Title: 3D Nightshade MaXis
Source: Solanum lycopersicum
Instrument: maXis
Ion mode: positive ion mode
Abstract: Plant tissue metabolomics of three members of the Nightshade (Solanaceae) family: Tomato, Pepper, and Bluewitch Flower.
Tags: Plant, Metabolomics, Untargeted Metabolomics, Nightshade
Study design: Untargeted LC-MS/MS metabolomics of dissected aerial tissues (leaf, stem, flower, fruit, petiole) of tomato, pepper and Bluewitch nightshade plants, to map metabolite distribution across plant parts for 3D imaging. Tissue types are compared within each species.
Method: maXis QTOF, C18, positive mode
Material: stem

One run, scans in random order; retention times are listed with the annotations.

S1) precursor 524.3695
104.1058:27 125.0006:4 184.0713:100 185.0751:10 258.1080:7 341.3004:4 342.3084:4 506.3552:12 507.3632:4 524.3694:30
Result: lysophosphatidylcholine; LPC 18:0; C26H54NO7P; [M+H]+. Branching and the place of the chain on the backbone are not determined. RT 386 s.
Assigned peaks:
- m/z 524.3694 C26H55NO7P+ precursor
- m/z 506.3552 C26H53NO6P+
- m/z 258.1080 C8H21NO6P+
- m/z 184.0713 C5H15NO4P+
- m/z 104.1058 C5H14NO+

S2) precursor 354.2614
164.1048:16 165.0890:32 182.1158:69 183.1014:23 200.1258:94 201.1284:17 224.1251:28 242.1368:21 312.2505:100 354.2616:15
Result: The ion is C20H36NO4+. Estimated probability 1.00. RT 352 s.
Assigned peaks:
- m/z 354.2616 C20H36NO4+ precursor
- m/z 312.2505 C18H34NO3+
- m/z 242.1368 C12H20NO4+
- m/z 224.1251 C12H18NO3+
- m/z 200.1258 C10H18NO3+
- m/z 183.1014 C13H13N+•
- m/z 182.1158 C10H16NO2+
- m/z 165.0890 C10H13O2+
- m/z 164.1048 C10H14NO+

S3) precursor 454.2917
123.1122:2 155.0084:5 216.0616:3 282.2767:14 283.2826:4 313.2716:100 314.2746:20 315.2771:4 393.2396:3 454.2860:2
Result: lysophosphatidylethanolamine; LPE 16:0; C21H44NO7P; [M+H]+. RT 342 s.
Assigned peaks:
- m/z 454.2860 C21H45NO7P+ precursor
- m/z 313.2716 C19H37O3+
- m/z 282.2767 C18H36NO+
- m/z 155.0084 C3H8O5P+

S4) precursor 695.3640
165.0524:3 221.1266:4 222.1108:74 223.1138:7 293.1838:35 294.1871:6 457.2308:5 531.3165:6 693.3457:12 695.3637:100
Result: Ion C37H51N4O9+, likely [M+H]+ of C37H50N4O9; structure open. Estimated probability 0.98. RT 162 s.
Ranked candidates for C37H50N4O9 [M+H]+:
- 19% NCCCN(CCCCN(CCCNC(=O)CCc1ccc(O)c(O)c1)C(=O)CCc1ccc(O)c(O)c1)C(=O)CCc1ccc(O)c(O)c1
- 19% O=C(CCc1ccc(O)c(O)c1)NCCCNCCCCN(CCCNC(=O)CCc1ccc(O)c(O)c1)C(=O)CCc1ccc(O)c(O)c1 (in silico)
- 62% none of these
Assigned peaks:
- m/z 695.3637 C37H51N4O9+ precursor
- m/z 531.3165 C33H43N2O4+
- m/z 293.1838 C16H25N2O3+
- m/z 222.1108 C12H16NO3+
- m/z 221.1266 C12H17N2O2+
- m/z 165.0524 C9H9O3+

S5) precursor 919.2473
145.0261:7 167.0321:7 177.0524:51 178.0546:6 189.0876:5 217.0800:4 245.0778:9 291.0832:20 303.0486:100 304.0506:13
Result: The ion is C42H47O23+. Estimated probability 1.00. RT 187 s.
Assigned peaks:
- m/z 303.0486 C15H11O7+
- m/z 291.0832 C15H15O6+
- m/z 245.0778 C14H13O4+
- m/z 177.0524 C10H9O3+
- m/z 167.0321 C8H7O4+
- m/z 145.0261 C9H5O2+

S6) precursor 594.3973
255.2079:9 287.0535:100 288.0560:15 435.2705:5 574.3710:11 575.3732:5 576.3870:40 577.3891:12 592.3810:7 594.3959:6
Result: Tentative composition C33H56NO8+. Estimated probability 0.85. RT 178 s.
Assigned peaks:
- m/z 594.3959 C33H56NO8+ precursor
- m/z 576.3870 C33H54NO7+
- m/z 435.2705 C25H39O6+
- m/z 287.0535 C15H11O6+
- m/z 255.2079 C19H27+

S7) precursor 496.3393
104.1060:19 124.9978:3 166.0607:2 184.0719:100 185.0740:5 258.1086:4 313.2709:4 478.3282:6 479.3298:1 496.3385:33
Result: Fragments are those of a lysophosphatidylcholine. Mass fits LPC 16:0, C24H50NO7P, as [M+H]+. RT 347 s.
Assigned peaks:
- m/z 496.3385 C24H51NO7P+ precursor
- m/z 313.2709 C19H37O3+
- m/z 184.0719 C5H15NO4P+
- m/z 104.1060 C5H14NO+

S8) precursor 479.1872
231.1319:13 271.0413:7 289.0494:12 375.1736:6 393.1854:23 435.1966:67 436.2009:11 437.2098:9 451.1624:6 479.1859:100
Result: Ion C22H32NaO10+, likely [M+Na]+ of C22H32O10; structure open. Estimated probability 0.94. RT 195 s.
Ranked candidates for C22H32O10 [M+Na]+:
- 19% CC1=CC(=O)CC(C)(C)C1C=CC(C)OC1OC(COC(=O)CC(=O)O)C(O)C(O)C1O (in silico)
- 81% none of these
Assigned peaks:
- m/z 479.1859 C22H32NaO10+ precursor
- m/z 435.1966 C21H32NaO8+
- m/z 393.1854 C19H30NaO7+
- m/z 375.1736 C19H28NaO6+
- m/z 289.0494 C9H14NaO9+
- m/z 231.1319 C13H20NaO2+

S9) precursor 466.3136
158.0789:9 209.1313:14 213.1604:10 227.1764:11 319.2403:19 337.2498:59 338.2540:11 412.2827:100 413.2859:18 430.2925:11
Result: [M+H]+ of C26H43NO6. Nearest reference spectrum glycocholic acid, CC(CCC(=O)NCC(=O)O)C1CCC2C3C(O)CC4CC(O)CCC4(C)C3CC(O)C12C; the fit is partial, so an isomer is as likely. RT 247 s.
Assigned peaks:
- m/z 430.2925 C26H40NO4+
- m/z 412.2827 C26H38NO3+
- m/z 337.2498 C24H33O+
- m/z 319.2403 C24H31+
- m/z 227.1764 C17H23+
- m/z 213.1604 C16H21+
- m/z 209.1313 C16H17+
- m/z 158.0789 C7H12NO3+

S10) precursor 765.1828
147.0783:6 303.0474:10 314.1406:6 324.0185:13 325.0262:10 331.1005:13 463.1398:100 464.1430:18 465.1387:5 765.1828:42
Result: quercetin 3-(2G-xylosylrutinoside), CC1OC(OCC2OC(Oc3c(-c4ccc(O)c(O)c4)oc4cc(O)cc(O)c4c3=O)C(OC3OCC(O)C(O)C3O)C(O)C2O)C(O)C(O)C1O or a close isomer (C32H38O20, [M+Na]+). Estimated probability 0.97. RT 161 s.
Ranked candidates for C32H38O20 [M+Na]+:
- 8% quercetin 3-(2G-xylosylrutinoside), CC1OC(OCC2OC(Oc3c(-c4ccc(O)c(O)c4)oc4cc(O)cc(O)c4c3=O)C(OC3OCC(O)C(O)C3O)C(O)C2O)C(O)C(O)C1O
- 7% CC1OC(OCC2OC(Oc3c(-c4ccc(O)c(O)c4)oc4cc(O)cc(O)c4c3=O)C(OC3OCC(O)(CO)C3O)C(O)C2O)C(O)C(O)C1O
- 4% Helicianeoide B, CC1OC(Oc2c(-c3ccc(O)c(O)c3)oc3cc(O)cc(O)c3c2=O)C(OC2OC(COC3OCC(O)C(O)C3O)C(O)C(O)C2O)C(O)C1O
- 3% CC1OC(OCC2OC(Oc3c(-c4ccc(O)c(O)c4)oc4cc(O)cc(O)c4c3=O)C(O)C(OC3OCC(O)C(O)C3O)C2O)C(O)C(O)C1O
- 78% none of these
Assigned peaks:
- m/z 765.1828 C32H38NaO20+ precursor
- m/z 465.1387 C15H29O16+
- m/z 331.1005 C14H19O9+
- m/z 303.0474 C15H11O7+
- m/z 147.0783 C10H11O+

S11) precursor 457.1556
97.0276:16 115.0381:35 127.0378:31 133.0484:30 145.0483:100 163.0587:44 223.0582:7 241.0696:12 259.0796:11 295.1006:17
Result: The ion is C17H29O14+. Estimated probability 0.97. RT 208 s.
Assigned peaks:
- m/z 295.1006 C11H19O9+
- m/z 259.0796 C11H15O7+
- m/z 241.0696 C11H13O6+
- m/z 223.0582 C11H11O5+
- m/z 163.0587 C6H11O5+
- m/z 145.0483 C6H9O4+
- m/z 133.0484 C5H9O4+
- m/z 127.0378 C6H7O3+
- m/z 115.0381 C5H7O3+
- m/z 97.0276 C5H5O2+

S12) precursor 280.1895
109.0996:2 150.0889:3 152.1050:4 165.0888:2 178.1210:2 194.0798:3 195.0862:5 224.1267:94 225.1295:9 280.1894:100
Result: Ion C16H26NO3+, likely [M+H]+ of C16H25NO3; structure open. Estimated probability 0.97. RT 347 s.
Assigned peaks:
- m/z 280.1894 C16H26NO3+ precursor
- m/z 224.1267 C12H18NO3+
- m/z 152.1050 C9H14NO+

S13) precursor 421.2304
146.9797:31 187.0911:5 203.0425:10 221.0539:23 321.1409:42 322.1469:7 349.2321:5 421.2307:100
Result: Ion C18H39NaO7P+, likely [M+Na]+ of C18H39O7P; structure open. Class: Organic phosphoric acids and derivatives. Estimated probability 0.99. RT 361 s.
Ranked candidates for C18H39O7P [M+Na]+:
- 17% Tri(butoxyethyl)phosphate, CCCCOCCOP(=O)(OCCOCCCC)OCCOCCCC
- 83% none of these
Assigned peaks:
- m/z 421.2307 C18H39NaO7P+ precursor
- m/z 321.1409 C12H27NaO6P+
- m/z 203.0425 C6H13NaO4P+
- m/z 187.0911 C7H16NaO4+
- m/z 146.9797 C2H5NaO4P+

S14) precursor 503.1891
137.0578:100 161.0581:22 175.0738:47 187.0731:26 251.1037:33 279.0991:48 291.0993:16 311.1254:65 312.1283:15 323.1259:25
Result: [M+H-H2O]+ of Dehydrodiconiferyl alcohol 4-O-beta-D-glucopyranoside (C26H32O11); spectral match. COc1cc(C2Oc3c(OC)cc(C=CCO)cc3C2CO)ccc1OC1OC(CO)C(O)C(O)C1O A positional isomer or stereoisomer could give the same spectrum. RT 167 s.
Assigned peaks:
- m/z 323.1259 C20H19O4+
- m/z 311.1254 C19H19O4+
- m/z 291.0993 C19H15O3+
- m/z 279.0991 C18H15O3+
- m/z 251.1037 C17H15O2+
- m/z 187.0731 C12H11O2+
- m/z 175.0738 C11H11O2+
- m/z 161.0581 C10H9O2+
- m/z 137.0578 C8H9O2+

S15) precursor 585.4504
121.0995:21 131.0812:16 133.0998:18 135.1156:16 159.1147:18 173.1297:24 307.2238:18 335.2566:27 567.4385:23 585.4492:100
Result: Tentative composition C37H61O5+. RT 507 s.
Assigned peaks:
- m/z 585.4492 C37H61O5+ precursor
- m/z 567.4385 C37H59O4+
- m/z 335.2566 C21H35O3+
- m/z 307.2238 C19H31O3+
- m/z 173.1297 C13H17+
- m/z 159.1147 C12H15+
- m/z 135.1156 C10H15+
- m/z 133.0998 C10H13+
- m/z 121.0995 C9H13+

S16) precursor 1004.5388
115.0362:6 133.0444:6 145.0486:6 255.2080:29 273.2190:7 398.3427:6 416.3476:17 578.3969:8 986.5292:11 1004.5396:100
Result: Ion C49H82NO20+, likely [M+H]+ of C49H81NO20; structure open. Estimated probability 0.91. RT 214 s.
Ranked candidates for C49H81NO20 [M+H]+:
- 12% CC1CCC2(NC1)OC1CC3C4CCC5CC(OC6OC(CO)C(OC7OC(CO)C(O)C(OC8OCC(O)C(O)C8O)C7OC7OCC(O)C(O)C7O)C(O)C6O)CCC5(C)C4CCC3(C)C1C2C (in silico)
- 88% none of these
Assigned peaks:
- m/z 1004.5396 C49H82NO20+ precursor
- m/z 416.3476 C27H46NO2+
- m/z 273.2190 C19H29O+
- m/z 255.2080 C19H27+
- m/z 145.0486 C6H9O4+

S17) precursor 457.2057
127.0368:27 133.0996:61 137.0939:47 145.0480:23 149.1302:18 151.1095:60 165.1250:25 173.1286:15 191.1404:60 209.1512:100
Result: Ion C22H33O10+, likely [M+H]+ of C22H32O10; structure open. Estimated probability 0.92. RT 191 s.
Ranked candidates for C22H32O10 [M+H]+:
- 19% CC1=CC(=O)CC(C)(C)C1C=CC(C)OC1OC(COC(=O)CC(=O)O)C(O)C(O)C1O (in silico)
- 81% none of these
Assigned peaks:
- m/z 209.1512 C13H21O2+
- m/z 191.1404 C13H19O+
- m/z 165.1250 C11H17O+
- m/z 151.1095 C10H15O+
- m/z 149.1302 C11H17+
- m/z 145.0480 C6H9O4+
- m/z 137.0939 C9H13O+
- m/z 133.0996 C10H13+
- m/z 127.0368 C6H7O3+

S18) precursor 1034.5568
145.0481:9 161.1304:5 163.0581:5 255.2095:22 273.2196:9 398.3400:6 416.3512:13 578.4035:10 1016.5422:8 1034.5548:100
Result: Level 3: C50H83NO21 | [M+H]+ | Tomatine or isomer | CC1CCC2(NC1)OC1CC3C4CCC5CC(OC6OC(CO)C(OC7OC(CO)C(O)C(OC8OCC(O)C(O)C8O)C7OC7OC(CO)C(O)C(O)C7O)C(O)C6O)CCC5(C)C4CCC3(C)C1C2C. RT 210 s.
Assigned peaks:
- m/z 1034.5548 C50H84NO21+ precursor
- m/z 398.3400 C27H44NO+
- m/z 273.2196 C19H29O+
- m/z 255.2095 C19H27+
- m/z 163.0581 C6H11O5+
- m/z 161.1304 C12H17+
- m/z 145.0481 C6H9O4+

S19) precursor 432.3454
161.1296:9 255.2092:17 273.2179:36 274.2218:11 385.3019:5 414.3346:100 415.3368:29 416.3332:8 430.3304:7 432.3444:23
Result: Ion C27H46NO3+, likely [M+H]+ of C27H45NO3; structure open. Class: Steroids and steroid derivatives. Estimated probability 0.99. RT 182 s.
Ranked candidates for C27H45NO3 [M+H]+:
- 9% CC1CNC2(OC3CC4C5CCC6CC(O)CCC6(C)C5CCC4(C)C3C2C)C(O)C1
- 4% CC1CNC2C(C)C3C(CC4C5CCC6CC(O)CCC6(C)C5CCC43C)OC2(O)C1
- 4% CC1CNC2(CC1O)OC1CC3C4CCC5CC(O)CCC5(C)C4CCC3(C)C1C2C
- 83% none of these
Assigned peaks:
- m/z 432.3444 C27H46NO3+ precursor
- m/z 414.3346 C27H44NO2+
- m/z 273.2179 C19H29O+
- m/z 255.2092 C19H27+
